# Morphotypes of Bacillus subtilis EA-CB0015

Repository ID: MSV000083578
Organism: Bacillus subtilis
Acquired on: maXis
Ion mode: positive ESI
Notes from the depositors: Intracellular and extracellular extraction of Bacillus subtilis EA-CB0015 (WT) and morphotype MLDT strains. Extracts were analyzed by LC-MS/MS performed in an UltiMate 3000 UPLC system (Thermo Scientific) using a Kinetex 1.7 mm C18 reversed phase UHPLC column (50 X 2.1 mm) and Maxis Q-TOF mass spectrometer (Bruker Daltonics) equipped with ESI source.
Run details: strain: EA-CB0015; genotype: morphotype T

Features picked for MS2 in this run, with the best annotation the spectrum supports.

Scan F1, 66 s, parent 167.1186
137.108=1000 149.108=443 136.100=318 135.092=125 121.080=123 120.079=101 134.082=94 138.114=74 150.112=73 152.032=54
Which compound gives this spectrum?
Ion C9H15N2O+, likely [M+H]+ of C9H14N2O; structure open. Likely class: Diazines.
Ranked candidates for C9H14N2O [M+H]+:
  2-(3,5,6-trimethylpyrazin-2-yl)ethanol, Cc1nc(C)c(CCO)nc1C 0.18
  not listed 0.82

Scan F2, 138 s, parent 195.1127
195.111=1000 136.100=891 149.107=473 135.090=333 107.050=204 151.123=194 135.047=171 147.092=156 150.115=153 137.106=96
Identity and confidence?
Ion C10H15N2O2+, likely [M+H]+ of C10H14N2O2; structure open.

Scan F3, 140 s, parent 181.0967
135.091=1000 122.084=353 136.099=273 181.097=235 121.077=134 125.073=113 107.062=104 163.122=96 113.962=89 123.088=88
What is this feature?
Composition C9H13N2O2+; not identified further.

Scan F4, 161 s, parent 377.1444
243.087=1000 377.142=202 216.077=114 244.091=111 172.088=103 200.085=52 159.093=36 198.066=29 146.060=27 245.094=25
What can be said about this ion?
Best structure, with high confidence: Riboflavin, Cc1cc2nc3c(=O)[nH]c(=O)nc-3n(CC(O)C(O)C(O)CO)c2cc1C (C17H20N4O6, [M+H]+). Likely class: Pteridines and derivatives.
Ranked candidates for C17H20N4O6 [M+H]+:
  Riboflavin, Cc1cc2nc3c(=O)[nH]c(=O)nc-3n(CC(O)C(O)C(O)CO)c2cc1C 0.92
  not listed 0.08

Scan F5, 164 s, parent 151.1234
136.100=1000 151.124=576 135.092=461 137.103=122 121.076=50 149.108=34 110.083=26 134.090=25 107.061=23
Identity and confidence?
Ion C9H15N2+, likely [M+H]+ of C9H14N2; structure open. Likely class: Diazines.
Ranked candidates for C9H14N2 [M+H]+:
  2-ethyl-3,5,6-trimethylpyrazine, CCc1nc(C)c(C)nc1C 0.15
  3,5-diethyl-2-methylpyrazine, CCc1cnc(C)c(CC)n1 0.07
  Diethylmethyl pyrazine, CCc1ncc(C)nc1CC 0.06
  2,5-diethyl-3-methylpyrazine, CCc1cnc(CC)c(C)n1 0.04
  not listed 0.68

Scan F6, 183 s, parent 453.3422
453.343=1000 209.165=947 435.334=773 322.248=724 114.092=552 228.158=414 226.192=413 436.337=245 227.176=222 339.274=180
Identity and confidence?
Composition C24H45N4O4+; not identified further. Likely class: Lactams.

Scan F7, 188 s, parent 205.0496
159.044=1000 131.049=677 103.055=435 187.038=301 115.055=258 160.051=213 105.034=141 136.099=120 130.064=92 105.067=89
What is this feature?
Ion C11H9O4+, likely [M+H]+ of C11H8O4; structure open.

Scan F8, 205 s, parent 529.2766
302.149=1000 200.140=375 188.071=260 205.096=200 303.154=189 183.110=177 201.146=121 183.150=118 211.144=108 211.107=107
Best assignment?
Ion C26H37N6O6+, likely [M+H]+ of C26H36N6O6; structure open.
Ranked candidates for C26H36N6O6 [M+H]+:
  CCC(C)C(NC(=O)C(N)CC(N)=O)C(=O)N1CCCC1C(=O)NC(Cc1c[nH]c2ccccc12)C(=O)O (in silico) 0.14
  CC(C)CC(NC(=O)C(N)CC(N)=O)C(=O)N1CCCC1C(=O)NC(Cc1c[nH]c2ccccc12)C(=O)O (in silico) 0.04
  not listed 0.82

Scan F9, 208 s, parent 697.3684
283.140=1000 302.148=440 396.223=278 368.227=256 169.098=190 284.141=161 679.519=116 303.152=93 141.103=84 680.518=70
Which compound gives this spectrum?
Ion C34H49N8O8+, likely [M+H]+ of C34H48N8O8; structure open. Likely class: Polypeptides.
Ranked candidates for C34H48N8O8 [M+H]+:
  CCC(C)C(NC(=O)C(CC(N)=O)NC(=O)C(C)NC(=O)C1CCCN1)C(=O)N1CCCC1C(=O)NC(Cc1c[nH]c2ccccc12)C(=O)O (in silico) 0.17
  not listed 0.83

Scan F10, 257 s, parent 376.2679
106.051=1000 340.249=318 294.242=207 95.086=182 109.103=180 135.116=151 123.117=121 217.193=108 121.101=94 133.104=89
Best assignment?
Ion C19H38NO6+, likely [M+H]+ of C19H37NO6; structure open.
Ranked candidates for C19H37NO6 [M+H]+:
  O=C(CCCCCCCC(O)CCCCCCCO)NC(CO)C(=O)O (in silico) 0.07
  O=C(CCCCCCCCC(O)CCCCCCO)NC(CO)C(=O)O (in silico) 0.07
  not listed 0.86

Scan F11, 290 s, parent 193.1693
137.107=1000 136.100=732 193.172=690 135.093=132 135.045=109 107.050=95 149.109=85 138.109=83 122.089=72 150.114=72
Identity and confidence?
Ion C12H21N2+, likely [M+H]+ of C12H20N2; structure open. Likely class: Diazines.
Ranked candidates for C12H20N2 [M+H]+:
  Pyrazine, trimethyl(3-methylbutyl)-, Cc1nc(C)c(CCC(C)C)nc1C 0.49
  2,3,5-Trimethyl-6-(2-methylbutyl)pyrazine, CCC(C)Cc1nc(C)c(C)nc1C 0.15
  not listed 0.36

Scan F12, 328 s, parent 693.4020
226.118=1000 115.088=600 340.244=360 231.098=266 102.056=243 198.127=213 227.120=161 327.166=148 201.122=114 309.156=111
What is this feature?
C40H50FN8O2+ fits the precursor and fragments; [M+H]+ of C40H49FN8O2. Structure not assigned.

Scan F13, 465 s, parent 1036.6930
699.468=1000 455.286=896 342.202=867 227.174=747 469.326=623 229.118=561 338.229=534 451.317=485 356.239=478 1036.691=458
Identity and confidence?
Ion C53H94N7O13+, likely [M+H]+ of C53H93N7O13; structure open. Likely class: Peptidomimetics.

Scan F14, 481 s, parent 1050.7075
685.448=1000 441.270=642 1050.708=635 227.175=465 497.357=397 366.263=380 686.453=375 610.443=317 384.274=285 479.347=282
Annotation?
Level 3: related to the [M+H]+ ion of Surfactin C, CC(C)CCCCCCCCCC1CC(=O)NC(CCC(=O)O)C(=O)NC(CC(C)C)C(=O)NC(CC(C)C)C(=O)NC(C(C)C)C(=O)NC(CC(=O)O)C(=O)NC(CC(C)C)C(=O)NC(CC(C)C)C(=O)O1, with +CH2 (+14.0157 Da). That gives C54H95N7O13 ([M+H]+). Reads as one more CH2 (methylated form or homolog). The formula is firmer than the structure.

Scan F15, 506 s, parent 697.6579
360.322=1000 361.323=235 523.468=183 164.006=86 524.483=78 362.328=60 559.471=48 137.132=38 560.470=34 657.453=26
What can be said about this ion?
Composition C44H86N2NaO2+; not identified further. Another ion of the same compound would help confirm this.

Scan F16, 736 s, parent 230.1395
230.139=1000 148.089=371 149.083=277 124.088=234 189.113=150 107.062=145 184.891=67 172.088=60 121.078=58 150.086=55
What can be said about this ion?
Composition C12H16N5+; not identified further. Likely class: Diazines.
